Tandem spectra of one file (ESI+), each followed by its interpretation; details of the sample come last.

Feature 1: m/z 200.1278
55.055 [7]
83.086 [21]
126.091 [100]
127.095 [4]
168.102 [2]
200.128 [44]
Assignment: Ion C10H18NO3+, likely [M+H]+ of C10H17NO3; structure open. It comes off at 3.3 min.
Peak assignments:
200.128: C10H18NO3+ precursor
126.091: C7H12NO+ (C3H6O2 lost)
83.086: C6H11+ (C4H7NO3 lost)
55.055: C4H7+ (C6H11NO3 lost)

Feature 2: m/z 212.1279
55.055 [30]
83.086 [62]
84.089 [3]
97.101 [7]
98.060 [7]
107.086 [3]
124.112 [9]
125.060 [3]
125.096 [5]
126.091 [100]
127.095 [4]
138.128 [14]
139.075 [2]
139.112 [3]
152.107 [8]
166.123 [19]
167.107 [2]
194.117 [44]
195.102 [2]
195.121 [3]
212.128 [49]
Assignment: Composition C11H18NO3+; not identified further. It comes off at 3.3 min.
Peak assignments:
212.128: C11H18NO3+ precursor
194.117: C11H16NO2+ (H2O lost)
166.123: C10H16NO+ (CH2O2 lost)
152.107: C9H14NO+ (C2H4O2 lost)
138.128: C9H16N+ (C2H2O3 lost)
126.091: C7H12NO+ (C4H6O2 lost)
125.096: C8H13O+ (C3H5NO2 lost)
124.112: C8H14N+ (C3H4O3 lost)
98.060: C5H8NO+ (C6H10O2 lost)
97.101: C7H13+ (C4H5NO3 lost)
83.086: C6H11+ (C5H7NO3 lost)
55.055: C4H7+ (C7H11NO3 lost)

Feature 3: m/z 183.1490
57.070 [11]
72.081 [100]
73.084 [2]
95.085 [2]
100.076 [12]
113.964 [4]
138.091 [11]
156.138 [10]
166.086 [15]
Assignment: Composition C10H19N2O+; not identified further. It comes off at 3.3 min.
Peak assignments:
156.138: C9H18NO+ (HCN lost)
138.091: C8H12NO+ (C2H7N lost)
100.076: C5H10NO+ (C5H9N lost)
72.081: C4H10N+ (C6H9NO lost)
57.070: C4H9+ (C6H10N2O lost)

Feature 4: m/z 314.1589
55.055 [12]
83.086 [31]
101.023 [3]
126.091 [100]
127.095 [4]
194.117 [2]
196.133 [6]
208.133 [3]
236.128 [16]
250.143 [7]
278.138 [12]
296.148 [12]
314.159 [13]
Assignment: Composition C15H24NO6+; not identified further. It comes off at 3.3 min.
Peak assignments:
314.159: C15H24NO6+ precursor
296.148: C15H22NO5+ (H2O lost)
278.138: C15H20NO4+ (2 H2O lost)
250.143: C14H20NO3+ (CH2O2 + H2O lost)
236.128: C13H18NO3+ (C2H6O3 lost)
196.133: C11H18NO2+ (C4H6O4 lost)
126.091: C7H12NO+ (C8H12O5 lost)
83.086: C6H11+
55.055: C4H7+

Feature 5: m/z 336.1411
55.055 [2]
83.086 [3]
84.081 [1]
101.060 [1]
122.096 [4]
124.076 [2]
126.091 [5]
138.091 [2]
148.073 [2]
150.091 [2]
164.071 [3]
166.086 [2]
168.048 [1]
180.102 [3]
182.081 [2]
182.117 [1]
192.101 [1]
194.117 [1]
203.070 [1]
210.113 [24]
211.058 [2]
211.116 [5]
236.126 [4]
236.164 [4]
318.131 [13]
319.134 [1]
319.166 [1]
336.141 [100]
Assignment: Composition C15H23NNaO6+; not identified further. This ion alone may not settle the call. It comes off at 3.3 min.
Peak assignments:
336.141: C15H23NNaO6+ precursor
318.131: C15H21NNaO5+ (H2O lost)
236.126: C11H19NNaO3+ (C4H4O3 lost)
211.058: C8H12NaO5+ (C7H11NO lost)
210.113: C11H16NO3+ (C4H7NaO3 lost)
203.070: C12H11O3+ (C3H12NNaO3 lost)
192.101: C11H14NO2+ (C4H9NaO4 lost)
182.081: C9H12NO3+ (C6H11NaO3 lost)
180.102: C10H14NO2+ (C5H9NaO4 lost)
166.086: C9H12NO2+ (C6H11NaO4 lost)
164.071: C9H10NO2+ (C6H13NaO4 lost)
150.091: C9H12NO+ (C6H11NaO5 lost)
148.073: C7H11NNaO+ (C8H12O5 lost)
138.091: C8H12NO+ (C7H11NaO5 lost)
126.091: C7H12NO+
124.076: C7H10NO+
122.096: C8H12N+
101.060: C5H9O2+
84.081: C5H10N+
83.086: C6H11+
55.055: C4H7+

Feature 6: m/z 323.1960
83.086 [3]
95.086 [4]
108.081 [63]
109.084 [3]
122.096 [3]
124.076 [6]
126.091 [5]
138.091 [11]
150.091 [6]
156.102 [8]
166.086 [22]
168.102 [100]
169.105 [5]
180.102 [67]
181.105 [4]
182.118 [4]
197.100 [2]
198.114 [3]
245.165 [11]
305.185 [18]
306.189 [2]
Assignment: Tentative composition C17H27N2O4+. It comes off at 3.3 min.
Peak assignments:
305.185: C17H25N2O3+ (H2O lost)
245.165: C15H21N2O+ (C2H6O3 lost)
180.102: C10H14NO2+ (C7H13NO2 lost)
168.102: C9H14NO2+ (C8H13NO2 lost)
166.086: C9H12NO2+ (C8H15NO2 lost)
156.102: C8H14NO2+ (C9H13NO2 lost)
150.091: C9H12NO+ (C8H15NO3 lost)
138.091: C8H12NO+ (C9H15NO3 lost)
126.091: C7H12NO+ (C10H15NO3 lost)
124.076: C7H10NO+ (C10H17NO3 lost)
108.081: C7H10N+
95.086: C7H11+

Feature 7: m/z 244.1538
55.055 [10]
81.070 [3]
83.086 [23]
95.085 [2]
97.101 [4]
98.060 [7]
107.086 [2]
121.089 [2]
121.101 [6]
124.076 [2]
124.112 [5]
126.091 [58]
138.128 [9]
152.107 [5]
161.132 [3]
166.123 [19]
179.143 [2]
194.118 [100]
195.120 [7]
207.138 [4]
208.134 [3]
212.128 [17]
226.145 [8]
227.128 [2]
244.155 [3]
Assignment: Composition C12H22NO4+; not identified further. It comes off at 3.3 min.
Peak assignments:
244.155: C12H22NO4+ precursor
226.145: C12H20NO3+ (H2O lost)
212.128: C11H18NO3+ (CH4O lost)
194.118: C11H16NO2+ (CH6O2 lost)
166.123: C10H16NO+ (C2H6O3 lost)
152.107: C9H14NO+ (C3H8O3 lost)
138.128: C9H16N+ (C3H6O4 lost)
126.091: C7H12NO+ (C5H10O3 lost)
124.112: C8H14N+ (C4H8O4 lost)
121.101: C9H13+ (C3H9NO4 lost)
98.060: C5H8NO+ (C7H14O3 lost)
97.101: C7H13+ (C5H9NO4 lost)
83.086: C6H11+ (C6H11NO4 lost)
55.055: C4H7+ (C8H15NO4 lost)

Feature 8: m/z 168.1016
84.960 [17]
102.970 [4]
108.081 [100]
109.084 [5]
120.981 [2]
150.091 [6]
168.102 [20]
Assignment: Ion C9H14NO2+, likely [M+H]+ of C9H13NO2; structure open. It comes off at 3.4 min.
Peak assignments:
168.102: C9H14NO2+ precursor
150.091: C9H12NO+ (H2O lost)
108.081: C7H10N+ (C2H4O2 lost)

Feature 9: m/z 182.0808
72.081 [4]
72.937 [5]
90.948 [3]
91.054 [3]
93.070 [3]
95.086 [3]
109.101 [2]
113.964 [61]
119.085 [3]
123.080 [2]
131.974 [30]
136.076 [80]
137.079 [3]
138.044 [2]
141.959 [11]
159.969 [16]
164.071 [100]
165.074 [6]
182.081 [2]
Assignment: Ion C9H12NO3+, likely [M+H]+ of C9H11NO3; structure open. It comes off at 3.4 min.
Peak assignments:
182.081: C9H12NO3+ precursor
164.071: C9H10NO2+ (H2O lost)
136.076: C8H10NO+ (CH2O2 lost)

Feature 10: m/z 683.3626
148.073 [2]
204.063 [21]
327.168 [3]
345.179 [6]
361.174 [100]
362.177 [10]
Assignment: No annotation. It comes off at 3.4 min.

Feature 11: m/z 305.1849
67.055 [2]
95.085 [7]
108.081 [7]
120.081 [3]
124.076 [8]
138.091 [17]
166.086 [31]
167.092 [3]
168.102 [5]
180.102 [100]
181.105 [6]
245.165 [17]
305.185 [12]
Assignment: Composition C17H25N2O3+; not identified further. It comes off at 3.5 min.
Peak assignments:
305.185: C17H25N2O3+ precursor
245.165: C15H21N2O+ (C2H4O2 lost)
180.102: C10H14NO2+ (C7H11NO lost)
168.102: C9H14NO2+ (C8H11NO lost)
166.086: C9H12NO2+ (C8H13NO lost)
138.091: C8H12NO+ (C9H13NO2 lost)
124.076: C7H10NO+ (C10H15NO2 lost)
108.081: C7H10N+ (C10H15NO3 lost)
95.085: C7H11+

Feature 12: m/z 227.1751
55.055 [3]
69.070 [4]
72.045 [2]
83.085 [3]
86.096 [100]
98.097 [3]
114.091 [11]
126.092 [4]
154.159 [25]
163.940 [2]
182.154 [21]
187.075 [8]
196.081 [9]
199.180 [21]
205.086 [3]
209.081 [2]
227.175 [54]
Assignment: Composition C12H23N2O2+; not identified further. It comes off at 3.5 min.
Peak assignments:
227.175: C12H23N2O2+ precursor
199.180: C11H23N2O+ (CO lost)
182.154: C11H20NO+ (CH3NO lost)
154.159: C10H20N+ (C2H3NO2 lost)
114.091: C6H12NO+ (C6H11NO lost)
86.096: C5H12N+ (C7H11NO2 lost)

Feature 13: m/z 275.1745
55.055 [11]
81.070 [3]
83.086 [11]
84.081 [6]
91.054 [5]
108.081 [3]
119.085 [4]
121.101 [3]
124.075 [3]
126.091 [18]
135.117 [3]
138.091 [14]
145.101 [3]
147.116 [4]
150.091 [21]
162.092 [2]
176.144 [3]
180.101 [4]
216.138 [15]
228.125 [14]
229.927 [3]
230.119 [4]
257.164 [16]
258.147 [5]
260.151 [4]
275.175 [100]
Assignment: Tentative composition C16H23N2O2+. It comes off at 3.5 min.
Peak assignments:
275.175: C16H23N2O2+ precursor
260.151: C15H20N2O2+•
257.164: C16H21N2O+ (H2O lost)
230.119: C14H16NO2+ (C2H7N lost)
228.125: C14H16N2O+•
216.138: C14H18NO+ (C2H5NO lost)
180.101: C10H14NO2+ (C6H9N lost)
176.144: C12H18N+ (C4H5NO2 lost)
162.092: C10H12NO+ (C6H11NO lost)
150.091: C9H12NO+ (C7H11NO lost)
147.116: C11H15+ (C5H8N2O2 lost)
145.101: C11H13+ (C5H10N2O2 lost)
138.091: C8H12NO+ (C8H11NO lost)
135.117: C10H15+ (C6H8N2O2 lost)
126.091: C7H12NO+ (C9H11NO lost)
124.075: C7H10NO+ (C9H13NO lost)
121.101: C9H13+ (C7H10N2O2 lost)
119.085: C9H11+ (C7H12N2O2 lost)
108.081: C7H10N+ (C9H13NO2 lost)
91.054: C7H7+ (C9H16N2O2 lost)
84.081: C5H10N+ (C11H13NO2 lost)
83.086: C6H11+ (C10H12N2O2 lost)
81.070: C6H9+ (C10H14N2O2 lost)
55.055: C4H7+

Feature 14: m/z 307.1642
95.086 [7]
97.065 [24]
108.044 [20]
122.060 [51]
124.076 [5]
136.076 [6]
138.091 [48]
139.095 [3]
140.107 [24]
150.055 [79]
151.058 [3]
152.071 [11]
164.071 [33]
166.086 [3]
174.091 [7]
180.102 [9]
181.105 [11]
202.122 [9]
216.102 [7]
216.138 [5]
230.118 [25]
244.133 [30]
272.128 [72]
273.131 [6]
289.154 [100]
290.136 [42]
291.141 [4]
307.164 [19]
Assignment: Composition C16H23N2O4+; not identified further. It comes off at 3.5 min.
Peak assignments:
307.164: C16H23N2O4+ precursor
289.154: C16H21N2O3+ (H2O lost)
272.128: C16H18NO3+ (H2O + NH3 lost)
244.133: C15H18NO2+ (CH5NO2 lost)
230.118: C14H16NO2+ (C2H7NO2 lost)
216.138: C14H18NO+ (C2H5NO3 lost)
216.102: C13H14NO2+ (C3H9NO2 lost)
202.122: C13H16NO+ (C3H7NO3 lost)
180.102: C10H14NO2+ (C6H9NO2 lost)
174.091: C11H12NO+ (C5H11NO3 lost)
164.071: C9H10NO2+ (C7H13NO2 lost)
152.071: C8H10NO2+ (C8H13NO2 lost)
150.055: C8H8NO2+ (C8H15NO2 lost)
140.107: C8H14NO+ (C8H9NO3 lost)
138.091: C8H12NO+ (C8H11NO3 lost)
136.076: C8H10NO+ (C8H13NO3 lost)
124.076: C7H10NO+ (C9H13NO3 lost)
122.060: C7H8NO+ (C9H15NO3 lost)
108.044: C6H6NO+ (C10H17NO3 lost)
97.065: C6H9O+
95.086: C7H11+

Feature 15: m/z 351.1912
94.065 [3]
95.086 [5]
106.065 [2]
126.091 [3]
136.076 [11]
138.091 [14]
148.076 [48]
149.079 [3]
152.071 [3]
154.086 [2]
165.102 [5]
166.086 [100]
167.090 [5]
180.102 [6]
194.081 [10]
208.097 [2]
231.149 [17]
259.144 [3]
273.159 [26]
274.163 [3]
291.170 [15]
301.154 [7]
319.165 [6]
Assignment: Tentative composition C18H27N2O5+. It comes off at 3.6 min.
Peak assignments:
319.165: C17H23N2O4+ (CH4O lost)
301.154: C17H21N2O3+ (CH6O2 lost)
291.170: C16H23N2O3+ (C2H4O2 lost)
273.159: C16H21N2O2+ (C2H6O3 lost)
231.149: C14H19N2O+ (C4H8O4 lost)
194.081: C10H12NO3+ (C8H15NO2 lost)
180.102: C10H14NO2+ (C8H13NO3 lost)
166.086: C9H12NO2+ (C9H15NO3 lost)
165.102: C9H13N2O+ (C9H14O4 lost)
148.076: C9H10NO+
138.091: C8H12NO+
136.076: C8H10NO+
95.086: C7H11+

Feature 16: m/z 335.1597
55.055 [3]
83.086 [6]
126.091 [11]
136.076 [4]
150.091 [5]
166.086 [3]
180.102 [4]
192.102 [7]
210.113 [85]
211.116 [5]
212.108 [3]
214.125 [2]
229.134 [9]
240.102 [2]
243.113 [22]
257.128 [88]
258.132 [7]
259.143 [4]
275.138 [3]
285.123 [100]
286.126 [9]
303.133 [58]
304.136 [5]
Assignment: Ion C17H23N2O5+, likely [M+H]+ of C17H22N2O5; structure open. It comes off at 3.6 min.
Peak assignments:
303.133: C16H19N2O4+ (CH4O lost)
285.123: C16H17N2O3+ (CH6O2 lost)
259.143: C15H19N2O2+ (C2H4O3 lost)
257.128: C15H17N2O2+ (C2H6O3 lost)
243.113: C14H15N2O2+ (C3H8O3 lost)
229.134: C14H17N2O+ (C3H6O4 lost)
210.113: C11H16NO3+ (C6H7NO2 lost)
192.102: C11H14NO2+ (C6H9NO3 lost)
180.102: C10H14NO2+ (C7H9NO3 lost)
150.091: C9H12NO+ (C8H11NO4 lost)
126.091: C7H12NO+
83.086: C6H11+

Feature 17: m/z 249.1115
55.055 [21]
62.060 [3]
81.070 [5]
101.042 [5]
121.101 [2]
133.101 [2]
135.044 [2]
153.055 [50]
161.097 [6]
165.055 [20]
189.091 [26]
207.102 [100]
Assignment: Composition C14H17O4+; not identified further. It comes off at 3.6 min.
Peak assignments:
207.102: C12H15O3+ (C2H2O lost)
189.091: C12H13O2+ (C2H4O2 lost)
165.055: C9H9O3+ (C5H8O lost)
161.097: C11H13O+ (C3H4O3 lost)
153.055: C8H9O3+ (C6H8O lost)
81.070: C6H9+ (C8H8O4 lost)
55.055: C4H7+ (C10H10O4 lost)

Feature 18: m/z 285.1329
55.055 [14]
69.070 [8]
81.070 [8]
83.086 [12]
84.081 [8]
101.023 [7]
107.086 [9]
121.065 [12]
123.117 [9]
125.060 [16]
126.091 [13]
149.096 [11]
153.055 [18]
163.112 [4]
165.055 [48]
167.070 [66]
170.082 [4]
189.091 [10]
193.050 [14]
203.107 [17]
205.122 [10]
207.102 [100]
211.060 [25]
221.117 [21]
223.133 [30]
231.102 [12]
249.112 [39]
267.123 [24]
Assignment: Ion C14H21O6+, likely [M+H]+ of C14H20O6; structure open. It comes off at 3.6 min.
Candidates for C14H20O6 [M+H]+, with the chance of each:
Cc1c(CCCC(C)O)oc(CCC(=O)O)c1C(=O)O: 0.21
something else: 0.79
Peak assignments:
267.123: C14H19O5+ (H2O lost)
249.112: C14H17O4+ (2 H2O lost)
231.102: C14H15O3+ (3 H2O lost)
223.133: C13H19O3+ (CH2O3 lost)
221.117: C13H17O3+ (CH2O2 + H2O lost)
211.060: C10H11O5+ (C4H10O lost)
207.102: C12H15O3+ (C2H6O3 lost)
205.122: C13H17O2+ (CH4O4 lost)
203.107: C13H15O2+ (CH6O4 lost)
189.091: C12H13O2+ (C2H8O4 lost)
167.070: C9H11O3+ (C5H10O3 lost)
165.055: C9H9O3+ (C5H12O3 lost)
153.055: C8H9O3+ (C6H12O3 lost)
149.096: C10H13O+ (C4H8O5 lost)
125.060: C7H9O2+ (C7H12O4 lost)
123.117: C9H15+ (C5H6O6 lost)
121.065: C8H9O+ (C6H12O5 lost)
107.086: C8H11+ (C6H10O6 lost)
101.023: C4H5O3+ (C10H16O3 lost)
83.086: C6H11+
81.070: C6H9+
69.070: C5H9+
55.055: C4H7+

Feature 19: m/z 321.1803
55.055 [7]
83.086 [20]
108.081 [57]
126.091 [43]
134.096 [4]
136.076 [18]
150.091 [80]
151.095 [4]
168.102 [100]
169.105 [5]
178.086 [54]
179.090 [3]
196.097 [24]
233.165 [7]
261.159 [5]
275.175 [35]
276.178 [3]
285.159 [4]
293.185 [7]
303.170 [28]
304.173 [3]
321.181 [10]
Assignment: Composition C17H25N2O4+; not identified further. It comes off at 3.7 min.
Peak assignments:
321.181: C17H25N2O4+ precursor
303.170: C17H23N2O3+ (H2O lost)
293.185: C16H25N2O3+ (CO lost)
285.159: C17H21N2O2+ (2 H2O lost)
275.175: C16H23N2O2+ (CH2O2 lost)
261.159: C15H21N2O2+ (C2H4O2 lost)
233.165: C14H21N2O+ (C3H4O3 lost)
196.097: C10H14NO3+ (C7H11NO lost)
178.086: C10H12NO2+ (C7H13NO2 lost)
168.102: C9H14NO2+ (C8H11NO2 lost)
150.091: C9H12NO+ (C8H13NO3 lost)
136.076: C8H10NO+ (C9H15NO3 lost)
134.096: C9H12N+ (C8H13NO4 lost)
126.091: C7H12NO+ (C10H13NO3 lost)
108.081: C7H10N+
83.086: C6H11+
55.055: C4H7+

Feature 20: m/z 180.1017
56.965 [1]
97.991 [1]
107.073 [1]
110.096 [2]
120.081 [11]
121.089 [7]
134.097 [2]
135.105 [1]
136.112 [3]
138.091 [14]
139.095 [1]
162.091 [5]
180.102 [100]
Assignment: Composition C10H14NO2+; not identified further. It comes off at 3.7 min.
Peak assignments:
180.102: C10H14NO2+ precursor
162.091: C10H12NO+ (H2O lost)
138.091: C8H12NO+ (C2H2O lost)
136.112: C9H14N+ (CO2 lost)
134.097: C9H12N+ (CH2O2 lost)
121.089: C8H11N+•
120.081: C8H10N+ (C2H4O2 lost)
110.096: C7H12N+ (C3H2O2 lost)

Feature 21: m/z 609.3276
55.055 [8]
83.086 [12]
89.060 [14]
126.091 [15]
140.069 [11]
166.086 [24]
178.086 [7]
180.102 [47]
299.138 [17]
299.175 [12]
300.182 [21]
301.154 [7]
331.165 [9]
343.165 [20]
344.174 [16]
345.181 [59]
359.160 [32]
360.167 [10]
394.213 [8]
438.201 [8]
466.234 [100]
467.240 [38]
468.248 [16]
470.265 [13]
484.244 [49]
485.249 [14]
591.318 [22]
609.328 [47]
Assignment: Ion C33H45N4O7+, likely [M+H]+ of C33H44N4O7; structure open. It comes off at 3.7 min.
Peak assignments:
609.328: C33H45N4O7+ precursor
591.318: C33H43N4O6+ (H2O lost)
484.244: C26H34N3O6+ (C7H11NO lost)
470.265: C26H36N3O5+ (C7H9NO2 lost)
468.248: C26H34N3O5+ (C7H11NO2 lost)
466.234: C26H32N3O5+ (C7H13NO2 lost)
438.201: C24H28N3O5+ (C9H17NO2 lost)
394.213: C23H28N3O3+
359.160: C19H23N2O5+
345.181: C19H25N2O4+
344.174: C19H24N2O4+•
343.165: C19H23N2O4+
331.165: C18H23N2O4+
301.154: C17H21N2O3+
300.182: C18H24N2O2+•
299.175: C18H23N2O2+
299.138: C17H19N2O3+
180.102: C10H14NO2+
178.086: C10H12NO2+
166.086: C9H12NO2+
140.069: C5H8N4O+•
126.091: C7H12NO+
83.086: C6H11+
55.055: C4H7+

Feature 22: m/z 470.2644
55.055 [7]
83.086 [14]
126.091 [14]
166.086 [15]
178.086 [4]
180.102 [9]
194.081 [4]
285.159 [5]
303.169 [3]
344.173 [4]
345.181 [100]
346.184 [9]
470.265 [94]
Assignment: Composition C26H36N3O5+; not identified further. Possibly formed in the source. It comes off at 3.7 min.
Peak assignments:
470.265: C26H36N3O5+ precursor
345.181: C19H25N2O4+ (C7H11NO lost)
285.159: C17H21N2O2+ (C9H15NO3 lost)
180.102: C10H14NO2+
166.086: C9H12NO2+
126.091: C7H12NO+
83.086: C6H11+
55.055: C4H7+

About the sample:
Sample origin: Homo sapiens
Instrument: Q Exactive
Run details: treatment: stored dry (no buffer); method: C18 RP UHPLC positive, Q Exactive; material: stool
Dataset: Neurogerm Core buffer-stored samples.
MassIVE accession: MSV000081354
